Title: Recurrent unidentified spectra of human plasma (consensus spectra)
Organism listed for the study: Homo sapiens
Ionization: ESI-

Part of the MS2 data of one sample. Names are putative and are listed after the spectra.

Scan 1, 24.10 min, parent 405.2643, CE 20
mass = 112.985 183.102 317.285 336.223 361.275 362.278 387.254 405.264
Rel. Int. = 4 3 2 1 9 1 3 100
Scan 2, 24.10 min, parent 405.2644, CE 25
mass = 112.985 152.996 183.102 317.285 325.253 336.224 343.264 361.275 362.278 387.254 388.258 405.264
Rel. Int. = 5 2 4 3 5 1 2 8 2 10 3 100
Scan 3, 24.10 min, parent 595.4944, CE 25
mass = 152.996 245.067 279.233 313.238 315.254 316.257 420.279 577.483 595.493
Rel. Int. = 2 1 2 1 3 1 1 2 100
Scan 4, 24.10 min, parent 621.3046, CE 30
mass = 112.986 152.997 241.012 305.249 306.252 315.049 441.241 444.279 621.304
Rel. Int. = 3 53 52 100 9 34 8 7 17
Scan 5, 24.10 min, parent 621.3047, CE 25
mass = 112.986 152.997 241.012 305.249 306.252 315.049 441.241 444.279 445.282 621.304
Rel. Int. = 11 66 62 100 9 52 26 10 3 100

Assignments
1 (405.2643): C24H37O5-; most likely C24H38O5 as [M-H]-. No structure assigned.
Peak formulas, by exact mass: 183.102 C10H15O3- | 317.285 C22H37O- | 361.275 C23H37O3- | 387.254 C24H35O4- | 405.264 C24H37O5- (precursor)
Possible structures for C24H38O5 [M-H]- (probability): 3alpha,12beta-Dihydroxy-11-oxo-5beta-cholan-24-oic Acid, CC(CCC(=O)O)C1CCC2C3CCC4CC(O)CCC4(C)C3C(=O)C(O)C12C (0.06) | 3alpha,9alpha-Dihydroxy-11-oxo-5beta-cholan-24-oic Acid, CC(CCC(=O)O)C1CCC2C3CCC4CC(O)CCC4(C)C3(O)C(=O)CC12C (0.04) | something else (0.90)
2 (405.2644): C24H37O5-; most likely C24H38O5 as [M-H]-. No structure assigned.
Peak formulas, by exact mass: 183.102 C10H15O3- | 317.285 C22H37O- | 325.253 C23H33O- | 343.264 C23H35O2- | 361.275 C23H37O3- | 387.254 C24H35O4- | 405.264 C24H37O5- (precursor)
Possible structures for C24H38O5 [M-H]- (probability): 3alpha,12beta-Dihydroxy-11-oxo-5beta-cholan-24-oic Acid, CC(CCC(=O)O)C1CCC2C3CCC4CC(O)CCC4(C)C3C(=O)C(O)C12C (0.06) | 3alpha,9alpha-Dihydroxy-11-oxo-5beta-cholan-24-oic Acid, CC(CCC(=O)O)C1CCC2C3CCC4CC(O)CCC4(C)C3(O)C(=O)CC12C (0.04) | something else (0.90)
3 (595.4944): C36H67O6-; most likely C36H68O6 as [M-H]-. No structure assigned. Likely class: Fatty Acyls.
Peak formulas, by exact mass: 279.233 C18H31O2- | 313.238 C18H33O4- | 315.254 C18H35O4- | 577.483 C36H65O5- | 595.493 C36H67O6- (precursor)
4 (621.3046): LPI 20:3, C29H51O12P, [M-H]-; lysophosphatidylinositol by its class-specific fragments.
Peak formulas, by exact mass: 241.012 C6H10O8P- | 305.249 C20H33O2- | 315.049 C9H16O10P- | 441.241 C23H38O6P- | 621.304 C29H50O12P- (precursor)
5 (621.3047): Fragments are those of a lysophosphatidylinositol. Mass fits LPI 20:3, C29H51O12P, as [M-H]-. The chain is known only by its carbons and double bonds.
Peak formulas, by exact mass: 152.997 C3H6O5P- | 241.012 C6H10O8P- | 305.249 C20H33O2- | 315.049 C9H16O10P- | 441.241 C23H38O6P- | 444.279 C27H41O3P-• | 621.304 C29H50O12P- (precursor)
